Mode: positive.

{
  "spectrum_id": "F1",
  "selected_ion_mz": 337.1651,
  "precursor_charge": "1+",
  "data": [[203.1069,33,"C13H15O2+"],[231.1378,35,"C15H19O2+"],[259.1326,40,"C16H19O3+ (C2H6O3 lost)"],[273.1493,50,"C17H21O3+ (CH2O2 + H2O lost)"],[291.1233,33,"C16H19O5+ (C2H6O lost)"],[291.1595,36,"C17H23O4+ (CH2O2 lost)"],[301.1442,55,"C18H21O4+ (2 H2O lost)"],[319.1175,45],[319.1548,80,"C18H23O5+ (H2O lost)"],[337.1645,100,"C18H25O6+ precursor"]]
}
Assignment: Ion formula C18H25O6+; adduct and structure open. Confidence 1.00. tR 221 s.

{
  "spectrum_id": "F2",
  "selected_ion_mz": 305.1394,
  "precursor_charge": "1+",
  "data": [[157.1013,17,"C12H13+"],[199.1118,22,"C14H15O+"],[217.1215,16],[241.1221,18,"C16H17O2+ (CH2O2 + H2O lost)"],[245.1151,19],[247.0939,16],[259.1360,24],[287.0945,20],[287.1297,33,"C17H19O4+ (H2O lost)"],[305.1383,100,"C17H21O5+ precursor"]]
}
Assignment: Ion formula C17H21O5+; adduct and structure open. Possibly formed in the source. Confidence 0.97. tR 222 s.

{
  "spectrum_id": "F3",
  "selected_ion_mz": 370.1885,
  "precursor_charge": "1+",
  "data": [[165.0547,32,"C9H9O3+"],[271.1329,31,"C17H19O3+ (CH9NO4 lost)"],[275.1281,28,"C16H19O4+ (C2H9NO3 lost)"],[289.1435,55,"C17H21O4+ (CH7NO3 lost)"],[307.1542,54,"C17H23O5+ (CH5NO2 lost)"],[317.1385,61,"C18H21O5+ (2 H2O + NH3 lost)"],[335.1119,37],[335.1490,100,"C18H23O6+ (H2O + NH3 lost)"],[353.1225,27],[353.1599,52,"C18H25O7+ (NH3 lost)"]]
}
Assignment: Ion C18H28NO7+, likely [M+NH4]+ of C18H24O7; structure open. Confidence 0.97. tR 222 s.

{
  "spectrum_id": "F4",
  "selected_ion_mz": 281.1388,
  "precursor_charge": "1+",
  "data": [[161.0962,50,"C11H13O+"],[175.1118,62,"C12H15O+"],[189.1273,46,"C13H17O+ (C2H4O4 lost)"],[203.1068,61,"C13H15O2+ (C2H6O3 lost)"],[217.1225,93,"C14H17O2+ (CH2O2 + H2O lost)"],[221.1168,58,"C13H17O3+ (C2H4O2 lost)"],[235.1330,77,"C14H19O3+ (CH2O2 lost)"],[245.1174,57,"C15H17O3+ (2 H2O lost)"],[263.1287,100,"C15H19O4+ (H2O lost)"],[281.1388,81,"C15H21O5+ precursor"]]
}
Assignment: Ion C15H21O5+, likely [M+H]+ of C15H20O5; structure open. Confidence 0.91. tR 224 s.

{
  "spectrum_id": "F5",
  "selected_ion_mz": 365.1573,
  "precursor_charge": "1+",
  "data": [[255.1379,39,"C17H19O2+"],[273.1491,36,"C17H21O3+ (C2H4O4 lost)"],[283.1335,48,"C18H19O3+ (CH6O4 lost)"],[287.1283,36,"C17H19O4+ (C2H6O3 lost)"],[301.1436,62,"C18H21O4+ (CH2O2 + H2O lost)"],[319.1546,51,"C18H23O5+ (CH2O2 lost)"],[329.1390,51,"C19H21O5+ (2 H2O lost)"],[347.1487,77,"C19H23O6+ (H2O lost)"],[347.1857,61],[365.1573,100,"C19H25O7+ precursor"]]
}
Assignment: Ion C19H25O7+, likely [M+H]+ of C19H24O7; structure open. Confidence 0.93. tR 225 s.

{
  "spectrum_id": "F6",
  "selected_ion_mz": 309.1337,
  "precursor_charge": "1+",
  "data": [[203.1067,47,"C13H15O2+"],[217.1223,41,"C14H17O2+ (C2H4O4 lost)"],[231.1016,51,"C14H15O3+ (C2H6O3 lost)"],[245.1171,52,"C15H17O3+ (CH2O2 + H2O lost)"],[249.1121,38,"C14H17O4+ (C2H4O2 lost)"],[263.1281,59,"C15H19O4+ (CH2O2 lost)"],[273.1124,43,"C16H17O4+ (2 H2O lost)"],[291.1235,78,"C16H19O5+ (H2O lost)"],[291.1595,44],[309.1326,100,"C16H21O6+ precursor"]]
}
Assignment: Ion formula C16H21O6+; adduct and structure open. Confidence 1.00. tR 226 s.

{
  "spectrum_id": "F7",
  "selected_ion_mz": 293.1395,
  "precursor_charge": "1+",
  "data": [[147.0442,39,"C9H7O2+"],[159.1166,37,"C12H15+"],[173.0960,32,"C12H13O+"],[187.1116,47,"C13H15O+"],[215.1067,37,"C14H15O2+ (C2H6O3 lost)"],[229.1222,51,"C15H17O2+ (CH2O2 + H2O lost)"],[233.1168,46,"C14H17O3+ (C2H4O2 lost)"],[247.1322,63],[275.1281,73,"C16H19O4+ (H2O lost)"],[293.1383,100,"C16H21O5+ precursor"]]
}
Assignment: Ion formula C16H21O5+; adduct and structure open. Confidence 1.00. tR 227 s.

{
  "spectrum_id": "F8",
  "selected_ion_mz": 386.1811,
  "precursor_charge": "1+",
  "data": [[287.1277,31,"C17H19O4+ (CH9NO4 lost)"],[291.1228,39,"C16H19O5+ (C2H9NO3 lost)"],[305.1387,65,"C17H21O5+ (CH7NO3 lost)"],[315.1595,27],[323.1492,38,"C17H23O6+ (CH5NO2 lost)"],[333.1329,55,"C18H21O6+ (2 H2O + NH3 lost)"],[333.1698,49],[351.1438,100,"C18H23O7+ (H2O + NH3 lost)"],[351.1809,39],[369.1542,29,"C18H25O8+ (NH3 lost)"]]
}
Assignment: Ion C18H28NO8+, likely [M+NH4]+ of C18H24O8; structure open. Confidence 0.95. tR 227 s.

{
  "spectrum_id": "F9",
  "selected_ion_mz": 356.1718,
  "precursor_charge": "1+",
  "data": [[229.1220,25,"C15H17O2+"],[261.1123,29,"C15H17O4+ (C2H9NO3 lost)"],[275.1282,51,"C16H19O4+ (CH7NO3 lost)"],[275.1641,26],[293.1385,51,"C16H21O5+ (CH5NO2 lost)"],[303.1230,48,"C17H19O5+ (2 H2O + NH3 lost)"],[303.1594,41],[321.1336,100,"C17H21O6+ (H2O + NH3 lost)"],[321.1703,53],[339.1440,52,"C17H23O7+ (NH3 lost)"]]
}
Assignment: Ion C17H26NO7+, likely [M+NH4]+ of C17H22O7; structure open. Confidence 0.98. tR 227 s.

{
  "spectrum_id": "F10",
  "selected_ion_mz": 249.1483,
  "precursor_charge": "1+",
  "data": [[161.0961,59,"C11H13O+ (C4H8O2 lost)"],[175.1116,37,"C12H15O+ (C3H6O2 lost)"],[189.0909,48,"C12H13O2+ (C3H8O lost)"],[189.1274,46,"C13H17O+ (C2H4O2 lost)"],[203.1070,48,"C13H15O2+ (C2H6O lost)"],[203.1430,77,"C14H19O+ (CH2O2 lost)"],[204.1019,56],[231.1014,46],[231.1376,100,"C15H19O2+ (H2O lost)"],[249.1488,90,"C15H21O3+ precursor"]]
}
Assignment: Ion formula C15H21O3+; adduct and structure open. Confidence 1.00. tR 228 s.

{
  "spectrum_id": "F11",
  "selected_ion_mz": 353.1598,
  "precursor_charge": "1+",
  "data": [[123.0806,44,"C8H11O+"],[229.1227,62,"C15H17O2+"],[243.1382,48,"C16H19O2+"],[247.1331,46,"C15H19O3+"],[271.1343,47,"C17H19O3+ (CH6O4 lost)"],[275.1288,55,"C16H19O4+ (C2H6O3 lost)"],[289.1450,57,"C17H21O4+ (CH2O2 + H2O lost)"],[317.1398,59,"C18H21O5+ (2 H2O lost)"],[335.1505,79,"C18H23O6+ (H2O lost)"],[353.1594,100,"C18H25O7+ precursor"]]
}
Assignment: Ion C18H25O7+, likely [M+H]+ of C18H24O7; structure open. Confidence 0.95. tR 228 s.

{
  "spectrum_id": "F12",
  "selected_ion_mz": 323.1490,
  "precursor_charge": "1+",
  "data": [[217.1220,41,"C14H17O2+"],[231.1372,34],[245.1171,40,"C15H17O3+ (C2H6O3 lost)"],[259.1327,50,"C16H19O3+ (CH2O2 + H2O lost)"],[263.1285,32,"C15H19O4+ (C2H4O2 lost)"],[277.1440,39,"C16H21O4+ (CH2O2 lost)"],[287.1283,37,"C17H19O4+ (2 H2O lost)"],[305.1385,77,"C17H21O5+ (H2O lost)"],[305.1757,36],[323.1482,100,"C17H23O6+ precursor"]]
}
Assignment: Ion formula C17H23O6+; adduct and structure open. Confidence 1.00. tR 228 s.

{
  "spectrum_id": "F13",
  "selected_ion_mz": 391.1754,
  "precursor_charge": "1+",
  "data": [[149.0233,100,"C8H5O3+"],[173.0957,15,"C12H13O+"],[285.1494,16,"C18H21O3+"],[313.1443,20,"C19H21O4+ (C2H6O3 lost)"],[327.1601,23,"C20H23O4+ (CH2O2 + H2O lost)"],[345.1713,22,"C20H25O5+ (CH2O2 lost)"],[355.1550,22,"C21H23O5+ (2 H2O lost)"],[373.1654,37,"C21H25O6+ (H2O lost)"],[373.2036,20],[391.1749,67,"C21H27O7+ precursor"]]
}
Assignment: Ion C21H27O7+, likely [M+H]+ of C21H26O7; structure open. Likely class: Prenol lipids. Confidence 0.84. tR 229 s.

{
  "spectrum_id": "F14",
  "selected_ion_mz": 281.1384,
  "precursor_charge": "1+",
  "data": [[171.1169,48,"C13H15+"],[175.1119,50,"C12H15O+"],[189.1275,48,"C13H17O+ (C2H4O4 lost)"],[203.1069,42,"C13H15O2+ (C2H6O3 lost)"],[217.1225,83,"C14H17O2+ (CH2O2 + H2O lost)"],[221.1171,44,"C13H17O3+ (C2H4O2 lost)"],[235.1328,53,"C14H19O3+ (CH2O2 lost)"],[245.1175,51,"C15H17O3+ (2 H2O lost)"],[263.1281,87,"C15H19O4+ (H2O lost)"],[281.1396,100,"C15H21O5+ precursor"]]
}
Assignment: Ion formula C15H21O5+; adduct and structure open. Confidence 1.00. tR 230 s.

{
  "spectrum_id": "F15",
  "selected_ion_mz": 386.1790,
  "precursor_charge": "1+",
  "data": [[277.1437,38,"C16H21O4+"],[287.1282,38,"C17H19O4+ (CH9NO4 lost)"],[291.1233,38,"C16H19O5+ (C2H9NO3 lost)"],[305.1385,61,"C17H21O5+ (CH7NO3 lost)"],[323.1489,42,"C17H23O6+ (CH5NO2 lost)"],[333.1329,64,"C18H21O6+ (2 H2O + NH3 lost)"],[333.1700,51],[351.1437,100,"C18H23O7+ (H2O + NH3 lost)"],[351.1814,53],[369.1541,44,"C18H25O8+ (NH3 lost)"]]
}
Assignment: Ion C18H28NO8+, likely [M+NH4]+ of C18H24O8; structure open. Confidence 0.95. tR 230 s.

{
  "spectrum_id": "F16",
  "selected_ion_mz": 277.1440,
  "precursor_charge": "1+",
  "data": [[131.0493,27,"C9H7O+"],[189.0913,23,"C12H13O2+ (C4H8O2 lost)"],[189.1271,23,"C13H17O+ (C3H4O3 lost)"],[217.0852,36],[217.1218,38],[231.1015,40,"C14H15O3+ (C2H6O lost)"],[231.1374,41],[259.0973,34],[259.1332,49,"C16H19O3+ (H2O lost)"],[277.1435,100,"C16H21O4+ precursor"]]
}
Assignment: Ion formula C16H21O4+; adduct and structure open. Confidence 1.00. Co-elutes with F12, which gives this ion as a fragment: possibly formed in the source. tR 232 s.

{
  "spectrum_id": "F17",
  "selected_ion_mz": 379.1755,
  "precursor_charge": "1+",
  "data": [[109.0652,25,"C7H9O+"],[135.0807,24,"C9H11O+"],[269.1535,29,"C18H21O2+"],[297.1492,35,"C19H21O3+ (CH6O4 lost)"],[301.1440,27,"C18H21O4+ (C2H6O3 lost)"],[315.1594,52,"C19H23O4+ (CH2O2 + H2O lost)"],[333.1699,32,"C19H25O5+ (CH2O2 lost)"],[343.1539,39,"C20H23O5+ (2 H2O lost)"],[361.1646,55,"C20H25O6+ (H2O lost)"],[379.1739,100,"C20H27O7+ precursor"]]
}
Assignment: Ion C20H27O7+, likely [M+H]+ of C20H26O7; structure open. Confidence 0.93. tR 233 s.

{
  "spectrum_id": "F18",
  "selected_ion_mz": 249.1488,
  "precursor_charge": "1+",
  "data": [[133.1012,45,"C10H13+"],[161.0961,53,"C11H13O+ (C4H8O2 lost)"],[189.0911,39,"C12H13O2+ (C3H8O lost)"],[189.1275,49,"C13H17O+ (C2H4O2 lost)"],[203.1066,43,"C13H15O2+ (C2H6O lost)"],[203.1431,66,"C14H19O+ (CH2O2 lost)"],[231.0654,46],[231.1014,34],[231.1378,82,"C15H19O2+ (H2O lost)"],[249.1488,100,"C15H21O3+ precursor"]]
}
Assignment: Ion formula C15H21O3+; adduct and structure open. Confidence 0.92. tR 233 s.

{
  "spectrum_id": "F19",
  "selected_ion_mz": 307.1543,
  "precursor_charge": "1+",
  "data": [[147.1170,19,"C11H15+"],[173.0962,16,"C12H13O+"],[201.1274,16,"C14H17O+"],[229.1224,16,"C15H17O2+ (C2H6O3 lost)"],[232.1695,27],[243.1380,19,"C16H19O2+ (CH2O2 + H2O lost)"],[247.1326,17,"C15H19O3+ (C2H4O2 lost)"],[261.1489,19,"C16H21O3+ (CH2O2 lost)"],[289.1436,37,"C17H21O4+ (H2O lost)"],[307.1531,100,"C17H23O5+ precursor"]]
}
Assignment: Ion formula C17H23O5+; adduct and structure open. Confidence 1.00. tR 234 s.

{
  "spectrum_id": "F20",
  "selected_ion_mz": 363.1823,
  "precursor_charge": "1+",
  "data": [[161.0960,25,"C11H13O+"],[271.1335,25,"C17H19O3+ (C3H8O3 lost)"],[299.1280,39,"C18H19O4+ (C2H8O2 lost)"],[299.1646,43,"C19H23O3+ (CH2O2 + H2O lost)"],[317.1386,27,"C18H21O5+ (C2H6O lost)"],[317.1756,31,"C19H25O4+ (CH2O2 lost)"],[327.1594,35,"C20H23O4+ (2 H2O lost)"],[345.1327,40],[345.1704,54,"C20H25O5+ (H2O lost)"],[363.1793,100,"C20H27O6+ precursor"]]
}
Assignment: Ion C20H27O6+, likely [M+H]+ of C20H26O6; structure open. Confidence 0.94. tR 234 s.

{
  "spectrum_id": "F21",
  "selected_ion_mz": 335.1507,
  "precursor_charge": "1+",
  "data": [[229.1218,29,"C15H17O2+"],[243.1371,24],[271.1339,28,"C17H19O3+ (CH2O2 + H2O lost)"],[275.1294,25,"C16H19O4+ (C2H4O2 lost)"],[285.1231,35],[289.1451,36,"C17H21O4+ (CH2O2 lost)"],[299.1656,23],[317.1401,46,"C18H21O5+ (H2O lost)"],[317.1762,31],[335.1491,100,"C18H23O6+ precursor"]]
}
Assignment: Ion formula C18H23O6+; adduct and structure open. Confidence 0.92. tR 235 s.

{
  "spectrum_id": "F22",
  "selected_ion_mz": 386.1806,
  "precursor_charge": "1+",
  "data": [[287.1643,39],[291.1233,52,"C16H19O5+ (C2H9NO3 lost)"],[305.1386,70,"C17H21O5+ (CH7NO3 lost)"],[305.1757,39],[323.1493,51,"C17H23O6+ (CH5NO2 lost)"],[333.1330,54,"C18H21O6+ (2 H2O + NH3 lost)"],[333.1703,64],[351.1438,100,"C18H23O7+ (H2O + NH3 lost)"],[351.1813,57],[369.1525,44]]
}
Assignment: Ion C18H28NO8+, likely [M+NH4]+ of C18H24O8; structure open. Confidence 0.94. tR 237 s.

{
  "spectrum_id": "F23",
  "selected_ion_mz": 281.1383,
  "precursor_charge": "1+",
  "data": [[109.1016,100,"C8H13+"],[119.0859,23,"C9H11+"],[147.0806,51,"C10H11O+"],[155.0340,29,"C7H7O4+"],[175.1118,26,"C12H15O+"],[203.1066,34,"C13H15O2+ (C2H6O3 lost)"],[217.1226,29,"C14H17O2+ (CH2O2 + H2O lost)"],[235.1328,27,"C14H19O3+ (CH2O2 lost)"],[263.1284,36,"C15H19O4+ (H2O lost)"],[281.1392,36,"C15H21O5+ precursor"]]
}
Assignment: Ion C15H21O5+, likely [M+H]+ of C15H20O5; structure open. Confidence 0.83. tR 237 s.

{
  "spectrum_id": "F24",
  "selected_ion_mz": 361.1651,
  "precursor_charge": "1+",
  "data": [[241.1225,18,"C16H17O2+"],[283.1338,16,"C18H19O3+ (C2H6O3 lost)"],[297.1491,26,"C19H21O3+ (CH2O2 + H2O lost)"],[301.1441,15,"C18H21O4+ (C2H4O2 lost)"],[315.1595,33,"C19H23O4+ (CH2O2 lost)"],[325.1441,18,"C20H21O4+ (2 H2O lost)"],[343.1183,19],[343.1544,38,"C20H23O5+ (H2O lost)"],[343.1915,22],[361.1638,100,"C20H25O6+ precursor"]]
}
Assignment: Ion formula C20H25O6+; adduct and structure open. Confidence 1.00. tR 237 s.

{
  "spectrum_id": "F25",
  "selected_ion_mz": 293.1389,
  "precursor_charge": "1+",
  "data": [[101.0602,92,"C5H9O2+"],[145.1012,36,"C11H13+"],[173.0961,36,"C12H13O+"],[187.1121,48,"C13H15O+"],[215.1070,40,"C14H15O2+ (C2H6O3 lost)"],[229.1227,41,"C15H17O2+ (CH2O2 + H2O lost)"],[233.1171,46,"C14H17O3+ (C2H4O2 lost)"],[247.1331,52,"C15H19O3+ (CH2O2 lost)"],[275.1292,75,"C16H19O4+ (H2O lost)"],[293.1391,100,"C16H21O5+ precursor"]]
}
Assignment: Ion formula C16H21O5+; adduct and structure open. Confidence 0.99. tR 238 s.

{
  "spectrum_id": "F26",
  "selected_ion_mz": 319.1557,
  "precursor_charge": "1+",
  "data": [[157.1012,21,"C12H13+"],[241.1217,19,"C16H17O2+ (C2H6O3 lost)"],[255.1378,26,"C17H19O2+ (CH2O2 + H2O lost)"],[259.1342,21,"C16H19O3+ (C2H4O2 lost)"],[273.1133,18,"C16H17O4+ (C2H6O lost)"],[273.1491,38,"C17H21O3+ (CH2O2 lost)"],[301.1096,22],[301.1440,43,"C18H21O4+ (H2O lost)"],[301.1806,21],[319.1539,100,"C18H23O5+ precursor"]]
}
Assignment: Ion formula C18H23O5+; adduct and structure open. Possibly formed in the source. Confidence 1.00. tR 239 s.

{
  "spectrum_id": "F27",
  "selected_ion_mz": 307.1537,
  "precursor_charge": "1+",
  "data": [[173.0962,20,"C12H13O+"],[187.1119,23,"C13H15O+"],[201.1276,22,"C14H17O+"],[229.1227,22,"C15H17O2+ (C2H6O3 lost)"],[243.1382,26,"C16H19O2+ (CH2O2 + H2O lost)"],[247.1321,19],[261.1490,29,"C16H21O3+ (CH2O2 lost)"],[289.1077,22],[289.1436,48,"C17H21O4+ (H2O lost)"],[307.1532,100,"C17H23O5+ precursor"]]
}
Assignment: Ion formula C17H23O5+; adduct and structure open. Confidence 1.00. tR 241 s.

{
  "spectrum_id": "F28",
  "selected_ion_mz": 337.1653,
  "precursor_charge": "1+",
  "data": [[135.0807,31,"C9H11O+"],[145.1014,32,"C11H13+"],[231.1374,45],[259.1333,45,"C16H19O3+ (C2H6O3 lost)"],[273.1487,58,"C17H21O3+ (CH2O2 + H2O lost)"],[277.1439,33,"C16H21O4+ (C2H4O2 lost)"],[291.1596,40,"C17H23O4+ (CH2O2 lost)"],[301.1438,53,"C18H21O4+ (2 H2O lost)"],[319.1543,69,"C18H23O5+ (H2O lost)"],[337.1649,100,"C18H25O6+ precursor"]]
}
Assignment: Ion formula C18H25O6+; adduct and structure open. Confidence 1.00. tR 242 s.

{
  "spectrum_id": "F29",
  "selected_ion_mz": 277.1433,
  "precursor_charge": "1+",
  "data": [[171.1169,35,"C13H15+"],[189.0913,36,"C12H13O2+ (C4H8O2 lost)"],[189.1271,37,"C13H17O+ (C3H4O3 lost)"],[217.0861,36,"C13H13O3+ (C3H8O lost)"],[217.1219,47,"C14H17O2+ (C2H4O2 lost)"],[231.1014,39,"C14H15O3+ (C2H6O lost)"],[231.1378,53,"C15H19O2+ (CH2O2 lost)"],[259.0968,53],[259.1333,55,"C16H19O3+ (H2O lost)"],[277.1437,100,"C16H21O4+ precursor"]]
}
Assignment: Ion formula C16H21O4+; adduct and structure open. Confidence 0.99. May be an in-source fragment of F28. tR 243 s.

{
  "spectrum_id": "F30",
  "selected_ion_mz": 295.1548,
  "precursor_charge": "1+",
  "data": [[127.0392,62,"C6H7O3+"],[175.1116,73,"C12H15O+"],[189.1275,54,"C13H17O+"],[203.1064,64,"C13H15O2+ (C3H8O3 lost)"],[217.1222,89,"C14H17O2+ (C2H6O3 lost)"],[231.1380,67,"C15H19O2+ (CH2O2 + H2O lost)"],[235.1327,60,"C14H19O3+ (C2H4O2 lost)"],[249.1485,64,"C15H21O3+ (CH2O2 lost)"],[277.1439,100,"C16H21O4+ (H2O lost)"],[295.1537,90,"C16H23O5+ precursor"]]
}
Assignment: Ion C16H23O5+, likely [M+H]+ of C16H22O5; structure open. Confidence 0.87. tR 245 s.

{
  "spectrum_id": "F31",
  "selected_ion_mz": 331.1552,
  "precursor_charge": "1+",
  "data": [[239.1440,16,"C17H19O+ (C2H4O4 lost)"],[243.1372,16],[267.1395,18,"C18H19O2+ (CH2O2 + H2O lost)"],[271.0960,22,"C16H15O4+ (C3H8O lost)"],[271.1335,23,"C17H19O3+ (C2H4O2 lost)"],[285.1491,33,"C18H21O3+ (CH2O2 lost)"],[313.1080,20],[313.1439,44,"C19H21O4+ (H2O lost)"],[313.1800,24],[331.1536,100,"C19H23O5+ precursor"]]
}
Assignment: Ion formula C19H23O5+; adduct and structure open. Confidence 1.00. tR 245 s.

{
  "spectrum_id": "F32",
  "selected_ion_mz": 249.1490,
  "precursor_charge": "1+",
  "data": [[147.0806,29,"C10H11O+"],[161.0962,41,"C11H13O+ (C4H8O2 lost)"],[175.0755,29,"C11H11O2+ (C4H10O lost)"],[189.0912,32,"C12H13O2+ (C3H8O lost)"],[189.1275,39,"C13H17O+ (C2H4O2 lost)"],[203.1065,28,"C13H15O2+ (C2H6O lost)"],[203.1431,48,"C14H19O+ (CH2O2 lost)"],[231.1020,34],[231.1380,60,"C15H19O2+ (H2O lost)"],[249.1488,100,"C15H21O3+ precursor"]]
}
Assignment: Ion formula C15H21O3+; adduct and structure open. Likely class: Prenol lipids. Confidence 0.92. tR 245 s.

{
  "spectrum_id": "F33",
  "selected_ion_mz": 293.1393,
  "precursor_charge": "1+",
  "data": [[173.0962,49,"C12H13O+"],[187.1119,77,"C13H15O+"],[215.1070,48,"C14H15O2+ (C2H6O3 lost)"],[229.1224,85,"C15H17O2+ (CH2O2 + H2O lost)"],[233.1173,51,"C14H17O3+ (C2H4O2 lost)"],[247.1330,52,"C15H19O3+ (CH2O2 lost)"],[257.1171,71,"C16H17O3+ (2 H2O lost)"],[275.1282,88,"C16H19O4+ (H2O lost)"],[275.1642,46],[293.1379,100,"C16H21O5+ precursor"]]
}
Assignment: Ion formula C16H21O5+; adduct and structure open. Confidence 1.00. tR 246 s.

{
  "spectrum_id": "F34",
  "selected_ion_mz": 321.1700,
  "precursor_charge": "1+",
  "data": [[173.0961,20,"C12H13O+"],[229.1224,19,"C15H17O2+ (C3H8O3 lost)"],[243.1379,24,"C16H19O2+ (C2H6O3 lost)"],[257.1532,31,"C17H21O2+ (CH2O2 + H2O lost)"],[261.1489,24,"C16H21O3+ (C2H4O2 lost)"],[275.1644,30,"C17H23O3+ (CH2O2 lost)"],[285.1489,28,"C18H21O3+ (2 H2O lost)"],[303.1228,19],[303.1593,50,"C18H23O4+ (H2O lost)"],[321.1689,100,"C18H25O5+ precursor"]]
}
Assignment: Ion formula C18H25O5+; adduct and structure open. Confidence 1.00. tR 246 s.

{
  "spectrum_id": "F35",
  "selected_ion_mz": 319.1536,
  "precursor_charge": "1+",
  "data": [[157.1010,17,"C12H13+"],[213.1273,17,"C15H17O+"],[217.1222,18,"C14H17O2+"],[241.1225,18,"C16H17O2+ (C2H6O3 lost)"],[255.1374,21,"C17H19O2+ (CH2O2 + H2O lost)"],[259.1320,25],[273.1501,46,"C17H21O3+ (CH2O2 lost)"],[301.1451,42,"C18H21O4+ (H2O lost)"],[301.1811,23],[319.1551,100,"C18H23O5+ precursor"]]
}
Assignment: Ion formula C18H23O5+; adduct and structure open. Confidence 1.00. tR 247 s.

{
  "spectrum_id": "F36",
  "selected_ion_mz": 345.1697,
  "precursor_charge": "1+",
  "data": [[239.1073,17,"C16H15O2+"],[239.1439,20,"C17H19O+"],[281.1539,26,"C19H21O2+ (CH2O2 + H2O lost)"],[285.1133,15,"C17H17O4+ (C3H8O lost)"],[285.1490,19,"C18H21O3+ (C2H4O2 lost)"],[299.1652,26,"C19H23O3+ (CH2O2 lost)"],[327.1239,25],[327.1597,37,"C20H23O4+ (H2O lost)"],[327.1970,17],[345.1695,100,"C20H25O5+ precursor"]]
}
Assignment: Ion formula C20H25O5+; adduct and structure open. Confidence 1.00. tR 248 s.

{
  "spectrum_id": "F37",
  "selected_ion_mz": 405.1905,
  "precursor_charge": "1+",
  "data": [[93.0703,21,"C7H9+"],[107.0860,29,"C8H11+"],[135.0802,20,"C9H11O+"],[145.1013,24,"C11H13+"],[173.0967,19,"C12H13O+"],[327.1595,19,"C20H23O4+ (C2H6O3 lost)"],[341.1743,28,"C21H25O4+ (CH2O2 + H2O lost)"],[369.1699,25,"C22H25O5+ (2 H2O lost)"],[387.1804,46,"C22H27O6+ (H2O lost)"],[405.1898,100,"C22H29O7+ precursor"]]
}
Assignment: Ion C22H29O7+, likely [M+H]+ of C22H28O7; structure open. Confidence 0.90. tR 248 s.

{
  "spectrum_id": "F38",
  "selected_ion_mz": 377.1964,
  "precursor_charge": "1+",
  "data": [[107.0861,35,"C8H11+"],[133.1014,34,"C10H13+"],[135.0804,34,"C9H11O+"],[285.1485,33,"C18H21O3+ (C3H8O3 lost)"],[313.1797,40,"C20H25O3+ (CH2O2 + H2O lost)"],[331.1537,37,"C19H23O5+ (C2H6O lost)"],[341.1753,49,"C21H25O4+ (2 H2O lost)"],[359.1476,51],[359.1855,68,"C21H27O5+ (H2O lost)"],[377.1955,100,"C21H29O6+ precursor"]]
}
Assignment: Ion formula C21H29O6+; adduct and structure open. Confidence 1.00. tR 248 s.

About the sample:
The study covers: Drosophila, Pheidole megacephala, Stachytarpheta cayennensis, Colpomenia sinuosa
MS platform: Q Exactive
This injection: method: C18 reverse phase, positive mode, Q Exactive
Study: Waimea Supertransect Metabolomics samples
